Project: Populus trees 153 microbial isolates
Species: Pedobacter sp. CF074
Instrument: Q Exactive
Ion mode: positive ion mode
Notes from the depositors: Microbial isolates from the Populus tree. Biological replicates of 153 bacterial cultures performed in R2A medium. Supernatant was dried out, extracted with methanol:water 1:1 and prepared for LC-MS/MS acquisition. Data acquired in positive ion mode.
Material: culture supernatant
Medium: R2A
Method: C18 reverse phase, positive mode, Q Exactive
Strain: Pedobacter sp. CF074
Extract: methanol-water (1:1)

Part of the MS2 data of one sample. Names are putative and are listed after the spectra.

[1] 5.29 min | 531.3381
100.0758	9 (C5H10NO+)
102.0914	40 (C5H12NO+)
119.1180	53 (C5H15N2O+)
194.0812	19 (C10H12NO3+)
203.1392	30 (C9H19N2O3+)
211.1078	34 (C10H15N2O3+)
212.0921	9 (C10H14NO4+)
229.1185	57 (C10H17N2O4+)
239.1030	10 (C11H15N2O4+)
257.1133	22 (C11H17N2O5+)
257.2225	84 (C14H29N2O2+)
258.2261	10
259.2382	100 (C14H31N2O2+)
275.1238	95 (C11H19N2O6+)
322.1762	16
340.1868	29 (C16H26N3O5+)
343.2595	41 (C18H35N2O4+)
345.2133	16 (C15H29N4O5+)
355.1979	28 (C16H27N4O5+)
369.2388	54 (C19H33N2O5+)
373.2083	31 (C16H29N4O6+)
387.2492	31 (C19H35N2O6+)
391.2188	13 (C16H31N4O7+)
415.2441	35 (C20H35N2O7+)
480.3070	20
513.3283	53 (C25H45N4O7+ (loss of H2O))
514.3312	9
531.3392	18 (C25H47N4O8+ precursor)
[2] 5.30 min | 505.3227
102.0914	29 (C5H12NO+)
119.1180	32 (C5H15N2O+)
123.0806	11 (C8H11O+)
161.1288	4 (C7H17N2O2+)
169.0857	5 (C9H13O3+)
211.1074	5 (C10H15N2O3+)
229.1185	12 (C10H17N2O4+)
231.2070	100 (C12H27N2O2+)
232.2098	9
247.1292	5 (C10H19N2O5+)
257.1130	5 (C11H17N2O5+)
275.1238	30 (C11H19N2O6+)
341.2067	6 (C17H29N2O5+)
347.2289	7 (C15H31N4O5+)
357.2135	4 (C16H29N4O5+)
375.2244	26 (C16H31N4O6+)
387.2119	6 (C18H31N2O7+)
393.2350	7 (C16H33N4O7+)
459.3178	7 (C22H43N4O6+ (loss of CH2O2))
487.3131	75 (C23H43N4O7+ (loss of H2O))
488.3163	15
505.3229	28 (C23H45N4O8+ precursor)
[3] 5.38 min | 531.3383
102.0914	25 (C5H12NO+)
119.1179	38 (C5H15N2O+)
194.0813	7 (C10H12NO3+)
203.1390	8 (C9H19N2O3+)
211.1078	13 (C10H15N2O3+)
229.1185	28 (C10H17N2O4+)
243.2070	8 (C13H27N2O2+)
257.1133	8 (C11H17N2O5+)
257.2224	100 (C14H29N2O2+)
258.2260	9
259.2380	20 (C14H31N2O2+)
275.1239	32 (C11H19N2O6+)
340.1872	8 (C16H26N3O5+)
341.2435	5 (C18H33N2O4+)
343.2599	7 (C18H35N2O4+)
347.2293	7 (C15H31N4O5+)
355.1984	7 (C16H27N4O5+)
367.2224	9 (C19H31N2O5+)
369.2392	13 (C19H33N2O5+)
372.2073	8
373.2084	8 (C16H29N4O6+)
387.2495	5 (C19H35N2O6+)
413.2280	9 (C20H33N2O7+)
415.2441	6 (C20H35N2O7+)
469.3389	6 (C24H45N4O5+ (loss of CH2O3))
513.3282	63 (C25H45N4O7+ (loss of H2O))
514.3314	11
531.3387	20 (C25H47N4O8+ precursor)
[4] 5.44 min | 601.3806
102.0914	28 (C5H12NO+)
119.1179	38 (C5H15N2O+)
211.1078	29 (C10H15N2O3+)
215.1755	100 (C11H23N2O2+)
217.1911	45 (C11H25N2O2+)
229.1184	43 (C10H17N2O4+)
229.1912	59 (C12H25N2O2+)
231.2068	81 (C12H27N2O2+)
275.1237	12 (C11H19N2O6+)
322.1763	24 (C16H24N3O4+)
325.1759	28 (C16H25N2O5+)
327.1916	15 (C16H27N2O5+)
327.2645	12 (C18H35N2O3+)
339.1888	15
340.1865	21 (C16H26N3O5+)
341.2073	22 (C17H29N2O5+)
443.2863	13 (C21H39N4O6+)
445.3023	12 (C21H41N4O6+)
453.2710	10 (C22H37N4O6+)
459.3178	18 (C22H43N4O6+)
471.2815	98 (C22H39N4O7+)
472.2845	15
485.2971	56 (C23H41N4O7+)
486.3002	9
487.3116	9 (C23H43N4O7+)
555.3754	16 (C28H51N4O7+ (loss of CH2O2))
583.3701	79 (C29H51N4O8+ (loss of H2O))
584.3732	19
[5] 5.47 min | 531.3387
102.0914	20 (C5H12NO+)
119.1179	23 (C5H15N2O+)
203.1390	4 (C9H19N2O3+)
211.1080	6 (C10H15N2O3+)
229.1184	17 (C10H17N2O4+)
257.1133	4 (C11H17N2O5+)
257.2224	100 (C14H29N2O2+)
258.2260	10
259.2384	6 (C14H31N2O2+)
275.1239	22 (C11H19N2O6+)
340.1864	4 (C16H26N3O5+)
341.2435	5 (C18H33N2O4+)
347.2282	6 (C15H31N4O5+)
367.2227	7 (C19H31N2O5+)
369.2380	7 (C19H33N2O5+)
375.2235	5 (C16H31N4O6+)
413.2272	9 (C20H33N2O7+)
485.3338	6 (C24H45N4O6+ (loss of CH2O2))
513.3282	55 (C25H45N4O7+ (loss of H2O))
514.3314	16
531.3384	24 (C25H47N4O8+ precursor)
[6] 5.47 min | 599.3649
102.0914	20 (C5H12NO+)
119.1179	21 (C5H15N2O+)
187.1441	98 (C9H19N2O2+)
193.0970	7 (C10H13N2O2+)
194.0813	7 (C10H12NO3+)
209.1648	7 (C12H21N2O+)
211.1077	18 (C10H15N2O3+)
215.1755	7 (C11H23N2O2+)
221.0922	9 (C11H13N2O3+)
229.1184	19 (C10H17N2O4+)
229.1912	8 (C12H25N2O2+)
257.2224	100 (C14H29N2O2+)
258.2259	10
297.1447	37 (C14H21N2O5+)
304.1654	8 (C16H22N3O3+)
322.1761	19 (C16H24N3O4+)
325.2486	10 (C18H33N2O3+)
340.1868	9 (C16H26N3O5+)
367.2229	35 (C19H31N2O5+)
415.2554	17 (C19H35N4O6+)
425.2399	11 (C20H33N4O6+)
443.2502	19 (C20H35N4O7+)
485.3338	10 (C24H45N4O6+)
495.3185	8 (C25H43N4O6+)
513.3287	11 (C25H45N4O7+ (loss of C4H6O2))
553.3595	10 (C28H49N4O7+ (loss of CH2O2))
581.3547	60 (C29H49N4O8+ (loss of H2O))
582.3580	15
[7] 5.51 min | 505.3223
102.0914	25 (C5H12NO+)
109.0646	5 (C7H9O+)
113.0596	5 (C6H9O2+)
115.0754	5 (C6H11O2+)
119.1178	38 (C5H15N2O+)
123.0804	10 (C8H11O+)
211.1077	5 (C10H15N2O3+)
229.1180	14 (C10H17N2O4+)
231.2067	100 (C12H27N2O2+)
232.2098	7
247.1288	5 (C10H19N2O5+)
275.1237	24 (C11H19N2O6+)
315.2273	4 (C16H31N2O4+)
341.2067	6 (C17H29N2O5+)
347.2298	5 (C15H31N4O5+)
359.2173	4 (C17H31N2O6+)
375.2238	22 (C16H31N4O6+)
387.2131	5 (C18H31N2O7+)
393.2349	6 (C16H33N4O7+)
487.3127	69 (C23H43N4O7+ (loss of H2O))
488.3151	13
505.3222	25 (C23H45N4O8+ precursor)
[8] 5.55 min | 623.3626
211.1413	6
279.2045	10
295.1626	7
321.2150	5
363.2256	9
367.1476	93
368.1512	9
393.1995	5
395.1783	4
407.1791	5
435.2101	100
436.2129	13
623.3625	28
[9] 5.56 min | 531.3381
102.0913	18 (C5H12NO+)
119.1179	23 (C5H15N2O+)
211.1076	7 (C10H15N2O3+)
229.1181	16 (C10H17N2O4+)
257.1131	5 (C11H17N2O5+)
257.2223	100 (C14H29N2O2+)
258.2260	8
275.1238	20 (C11H19N2O6+)
347.2293	7 (C15H31N4O5+)
367.2227	7 (C19H31N2O5+)
369.2386	6 (C19H33N2O5+)
413.2281	9 (C20H33N2O7+)
469.3379	4 (C24H45N4O5+ (loss of CH2O3))
485.3339	5 (C24H45N4O6+ (loss of CH2O2))
513.3282	62 (C25H45N4O7+ (loss of H2O))
514.3316	14
531.3390	21 (C25H47N4O8+ precursor)
[10] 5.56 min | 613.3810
102.0914	13 (C5H12NO+)
109.0648	28 (C7H9O+)
111.0805	19 (C7H11O+)
119.1178	17 (C5H15N2O+)
209.1647	5 (C12H21N2O+)
211.1078	16 (C10H15N2O3+)
221.0916	6 (C11H13N2O3+)
227.1752	17 (C12H23N2O2+)
229.1185	21 (C10H17N2O4+)
229.1911	100 (C12H25N2O2+)
230.1945	8
231.2068	16 (C12H27N2O2+)
304.1647	5 (C16H22N3O3+)
322.1761	11 (C16H24N3O4+)
337.1752	5 (C17H25N2O5+)
339.1911	29 (C17H27N2O5+)
339.2639	9 (C19H35N2O3+)
341.2072	10 (C17H29N2O5+)
457.3022	15 (C22H41N4O6+)
459.3175	9 (C22H43N4O6+)
467.2861	9 (C23H39N4O6+)
483.2813	14 (C23H39N4O7+)
485.2966	15 (C23H41N4O7+)
486.2985	5
487.3126	6 (C23H43N4O7+)
567.3758	5 (C29H51N4O7+ (loss of CH2O2))
595.3706	30 (C30H51N4O8+ (loss of H2O))
596.3726	8
[11] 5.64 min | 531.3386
102.0914	18 (C5H12NO+)
119.1180	27 (C5H15N2O+)
211.1074	6 (C10H15N2O3+)
229.1185	17 (C10H17N2O4+)
257.2224	100 (C14H29N2O2+)
258.2261	9
275.1236	17 (C11H19N2O6+)
347.2289	7 (C15H31N4O5+)
367.2231	8 (C19H31N2O5+)
369.2388	5 (C19H33N2O5+)
375.2238	6 (C16H31N4O6+)
413.2281	8 (C20H33N2O7+)
469.3388	5 (C24H45N4O5+ (loss of CH2O3))
513.3282	60 (C25H45N4O7+ (loss of H2O))
514.3322	11
531.3387	21 (C25H47N4O8+ precursor)
[12] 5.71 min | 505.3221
102.0914	28 (C5H12NO+)
109.0649	5 (C7H9O+)
111.0803	5 (C7H11O+)
113.0596	9 (C6H9O2+)
115.0753	7 (C6H11O2+)
119.1179	37 (C5H15N2O+)
123.0805	13 (C8H11O+)
137.0961	4 (C9H13O+)
161.1284	9 (C7H17N2O2+)
169.0860	6 (C9H13O3+)
203.1391	4 (C9H19N2O3+)
211.1076	7 (C10H15N2O3+)
229.1186	15 (C10H17N2O4+)
230.1944	5
231.2068	100 (C12H27N2O2+)
232.2103	8
275.1238	27 (C11H19N2O6+)
315.2279	5 (C16H31N2O4+)
341.2072	6 (C17H29N2O5+)
347.2291	7 (C15H31N4O5+)
357.2130	4 (C16H29N4O5+)
375.2239	26 (C16H31N4O6+)
387.2132	9 (C18H31N2O7+)
393.2339	10 (C16H33N4O7+)
459.3163	4 (C22H43N4O6+ (loss of CH2O2))
487.3128	84 (C23H43N4O7+ (loss of H2O))
488.3162	14
505.3228	27 (C23H45N4O8+ precursor)
[13] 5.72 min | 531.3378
102.0914	18 (C5H12NO+)
119.1179	27 (C5H15N2O+)
123.0417	4
211.1080	5 (C10H15N2O3+)
229.1182	14 (C10H17N2O4+)
257.1133	5 (C11H17N2O5+)
257.2224	100 (C14H29N2O2+)
258.2262	10
275.1237	12 (C11H19N2O6+)
347.2292	5 (C15H31N4O5+)
367.2225	6 (C19H31N2O5+)
369.2392	5 (C19H33N2O5+)
375.2237	5 (C16H31N4O6+)
413.2286	8 (C20H33N2O7+)
469.3387	7 (C24H45N4O5+ (loss of CH2O3))
485.3329	6 (C24H45N4O6+ (loss of CH2O2))
495.3180	5 (C25H43N4O6+ (loss of 2 H2O))
513.3282	58 (C25H45N4O7+ (loss of H2O))
514.3307	12
531.3388	24 (C25H47N4O8+ precursor)
[14] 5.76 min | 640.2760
324.0773	4
326.0918	7
352.1079	11 (C22H14N3O2+)
354.1234	7
380.1393	14
411.1994	4
424.0929	4 (C23H17F2NO3P+)
483.2579	17
484.2705	100
485.2732	17
526.2807	28
527.2838	6
562.2454	7
567.2800	5 (C32H41FN2O4P+ (loss of C2FNO))
568.2912	25
569.2930	6
576.2592	4
578.2756	19
593.2593	5 (C33H39FN2O5P+ (loss of CH2FN))
594.2706	39 (C33H39F2N3O3P+ (loss of CH2O2))
595.2728	9
604.2544	19 (C34H37F2N3O3P+ (loss of 2 H2O))
605.2578	4
621.2522	7
622.2654	59 (C34H39F2N3O4P+ (loss of H2O))
623.2686	14
640.2761	39 (C34H41F2N3O5P+ precursor)
[15] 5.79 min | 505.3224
101.0598	5 (C5H9O2+)
102.0914	27 (C5H12NO+)
119.1179	39 (C5H15N2O+)
123.0806	13 (C8H11O+)
161.1282	5 (C7H17N2O2+)
169.0859	5 (C9H13O3+)
211.1076	5 (C10H15N2O3+)
229.1187	16 (C10H17N2O4+)
231.2068	100 (C12H27N2O2+)
232.2099	8
275.1237	30 (C11H19N2O6+)
340.1858	5
341.2070	6 (C17H29N2O5+)
347.2290	6 (C15H31N4O5+)
375.2238	31 (C16H31N4O6+)
376.2266	5
387.2126	7 (C18H31N2O7+)
393.2341	9 (C16H33N4O7+)
459.3166	6 (C22H43N4O6+ (loss of CH2O2))
487.3128	79 (C23H43N4O7+ (loss of H2O))
488.3158	13
505.3229	27 (C23H45N4O8+ precursor)
[16] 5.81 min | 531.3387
102.0913	17 (C5H12NO+)
119.1179	24 (C5H15N2O+)
211.1073	7 (C10H15N2O3+)
229.1183	15 (C10H17N2O4+)
257.2223	100 (C14H29N2O2+)
258.2262	9
275.1236	15 (C11H19N2O6+)
347.2295	8 (C15H31N4O5+)
367.2224	7 (C19H31N2O5+)
369.2381	4 (C19H33N2O5+)
375.2226	4 (C16H31N4O6+)
413.2284	6 (C20H33N2O7+)
485.3320	5 (C24H45N4O6+ (loss of CH2O2))
513.3281	51 (C25H45N4O7+ (loss of H2O))
514.3315	11
531.3380	22 (C25H47N4O8+ precursor)
[17] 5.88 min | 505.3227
102.0913	25 (C5H12NO+)
113.0596	5 (C6H9O2+)
119.1179	29 (C5H15N2O+)
123.0805	8 (C8H11O+)
137.0961	4 (C9H13O+)
161.1285	4 (C7H17N2O2+)
211.1073	5 (C10H15N2O3+)
229.1182	12 (C10H17N2O4+)
231.2068	100 (C12H27N2O2+)
232.2098	7
275.1237	31 (C11H19N2O6+)
341.2070	5 (C17H29N2O5+)
347.2281	5 (C15H31N4O5+)
375.2239	26 (C16H31N4O6+)
387.2126	5 (C18H31N2O7+)
393.2346	9 (C16H33N4O7+)
459.3168	5 (C22H43N4O6+ (loss of CH2O2))
487.3126	75 (C23H43N4O7+ (loss of H2O))
488.3161	14
505.3230	28 (C23H45N4O8+ precursor)
[18] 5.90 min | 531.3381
102.0914	24 (C5H12NO+)
119.1179	27 (C5H15N2O+)
123.0417	6
123.0804	6 (C8H11O+)
211.1075	5 (C10H15N2O3+)
229.1185	16 (C10H17N2O4+)
257.2223	100 (C14H29N2O2+)
258.2263	13
275.1237	21 (C11H19N2O6+)
347.2287	7 (C15H31N4O5+)
367.2226	7 (C19H31N2O5+)
369.2390	4 (C19H33N2O5+)
413.2290	9 (C20H33N2O7+)
469.3380	6 (C24H45N4O5+ (loss of CH2O3))
513.3281	60 (C25H45N4O7+ (loss of H2O))
514.3324	12
531.3389	25 (C25H47N4O8+ precursor)
[19] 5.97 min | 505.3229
101.0598	5 (C5H9O2+)
102.0914	26 (C5H12NO+)
111.0804	5 (C7H11O+)
113.0597	7 (C6H9O2+)
115.0753	5 (C6H11O2+)
119.1179	33 (C5H15N2O+)
123.0806	11 (C8H11O+)
137.0960	4 (C9H13O+)
169.0860	4 (C9H13O3+)
211.1075	4 (C10H15N2O3+)
229.1184	13 (C10H17N2O4+)
229.1909	5 (C12H25N2O2+)
231.2068	100 (C12H27N2O2+)
232.2102	7
275.1238	34 (C11H19N2O6+)
315.2275	5 (C16H31N2O4+)
322.1750	4
341.2061	5 (C17H29N2O5+)
347.2294	4 (C15H31N4O5+)
375.2238	20 (C16H31N4O6+)
387.2123	7 (C18H31N2O7+)
393.2339	8 (C16H33N4O7+)
459.3175	10 (C22H43N4O6+ (loss of CH2O2))
469.3017	5 (C23H41N4O6+ (loss of 2 H2O))
487.3128	79 (C23H43N4O7+ (loss of H2O))
488.3158	13
505.3235	30 (C23H45N4O8+ precursor)
[20] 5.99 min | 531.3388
102.0914	22 (C5H12NO+)
119.1180	21 (C5H15N2O+)
123.0805	4 (C8H11O+)
211.1075	5 (C10H15N2O3+)
229.1182	14 (C10H17N2O4+)
257.1134	7 (C11H17N2O5+)
257.2224	100 (C14H29N2O2+)
258.2260	10
275.1239	16 (C11H19N2O6+)
347.2290	6 (C15H31N4O5+)
367.2230	6 (C19H31N2O5+)
375.2243	4 (C16H31N4O6+)
413.2273	8 (C20H33N2O7+)
469.3381	5 (C24H45N4O5+ (loss of CH2O3))
513.3283	50 (C25H45N4O7+ (loss of H2O))
514.3312	13
531.3391	16 (C25H47N4O8+ precursor)
[21] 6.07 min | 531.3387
102.0914	19 (C5H12NO+)
119.1180	25 (C5H15N2O+)
123.0804	4 (C8H11O+)
161.1283	4 (C7H17N2O2+)
211.1075	6 (C10H15N2O3+)
229.1184	14 (C10H17N2O4+)
257.1128	4 (C11H17N2O5+)
257.2224	100 (C14H29N2O2+)
258.2256	11
275.1237	21 (C11H19N2O6+)
322.1753	6
347.2289	7 (C15H31N4O5+)
367.2226	7 (C19H31N2O5+)
369.2386	6 (C19H33N2O5+)
372.2065	4
375.2233	6 (C16H31N4O6+)
413.2285	8 (C20H33N2O7+)
469.3381	5 (C24H45N4O5+ (loss of CH2O3))
485.3330	7 (C24H45N4O6+ (loss of CH2O2))
513.3283	58 (C25H45N4O7+ (loss of H2O))
514.3316	11
531.3381	26 (C25H47N4O8+ precursor)
[22] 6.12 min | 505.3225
101.0596	5 (C5H9O2+)
102.0913	27 (C5H12NO+)
111.0804	7 (C7H11O+)
113.0596	5 (C6H9O2+)
115.0753	5 (C6H11O2+)
119.1179	35 (C5H15N2O+)
121.1011	4 (C9H13+)
123.0805	9 (C8H11O+)
161.1285	7 (C7H17N2O2+)
203.1391	4 (C9H19N2O3+)
229.1183	13 (C10H17N2O4+)
231.2069	100 (C12H27N2O2+)
232.2106	11
275.1238	33 (C11H19N2O6+)
341.2069	6 (C17H29N2O5+)
375.2239	20 (C16H31N4O6+)
376.2263	4
387.2122	7 (C18H31N2O7+)
393.2343	6 (C16H33N4O7+)
459.3182	5 (C22H43N4O6+ (loss of CH2O2))
487.3128	70 (C23H43N4O7+ (loss of H2O))
488.3163	14
505.3232	29 (C23H45N4O8+ precursor)

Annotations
1 (531.3381): C25H47N4O8+; most likely C25H46N4O8 as [M+H]+. No structure assigned.
2 (505.3227): C23H45N4O8+; most likely C23H44N4O8 as [M+H]+. No structure assigned.
3 (531.3383): C25H47N4O8+; most likely C25H46N4O8 as [M+H]+. No structure assigned. Confidence 0.97.
4 (601.3806): Level 4: C29H52N4O9 | [M+H]+.
5 (531.3387): C25H47N4O8+; most likely C25H46N4O8 as [M+H]+. No structure assigned. Confidence 0.99.
6 (599.3649): C29H51N4O9+; most likely C29H50N4O9 as [M+H]+. No structure assigned.
7 (505.3223): C23H45N4O8+; most likely C23H44N4O8 as [M+H]+. No structure assigned. Class: Fatty Acyls.
8 (623.3626): No confident match or formula.
9 (531.3381): C25H47N4O8+; most likely C25H46N4O8 as [M+H]+. No structure assigned. Class: Fatty Acyls. Confidence 0.99.
10 (613.3810): C30H53N4O9+; most likely C30H52N4O9 as [M+H]+. No structure assigned. Confidence 0.97.
11 (531.3386): C25H47N4O8+; most likely C25H46N4O8 as [M+H]+. No structure assigned. Class: Fatty Acyls.
12 (505.3221): C23H45N4O8+; most likely C23H44N4O8 as [M+H]+. No structure assigned. Class: Fatty Acyls. Confidence 0.98.
13 (531.3378): C25H47N4O8+; most likely C25H46N4O8 as [M+H]+. No structure assigned.
14 (640.2760): C34H41F2N3O5P+ fits the precursor and fragments; [M+H]+ of C34H40F2N3O5P. Structure not assigned.
15 (505.3224): C23H45N4O8+; most likely C23H44N4O8 as [M+H]+. No structure assigned.
16 (531.3387): C25H47N4O8+; most likely C25H46N4O8 as [M+H]+. No structure assigned. Confidence 0.99.
17 (505.3227): C23H45N4O8+; most likely C23H44N4O8 as [M+H]+. No structure assigned.
18 (531.3381): C25H47N4O8+; most likely C25H46N4O8 as [M+H]+. No structure assigned. Confidence 0.99.
19 (505.3229): C23H45N4O8+; most likely C23H44N4O8 as [M+H]+. No structure assigned. Class: Fatty Acyls. Confidence 0.99.
20 (531.3388): C25H47N4O8+; most likely C25H46N4O8 as [M+H]+. No structure assigned.
21 (531.3387): C25H47N4O8+; most likely C25H46N4O8 as [M+H]+. No structure assigned. Confidence 0.99.
22 (505.3225): C23H45N4O8+; most likely C23H44N4O8 as [M+H]+. No structure assigned.
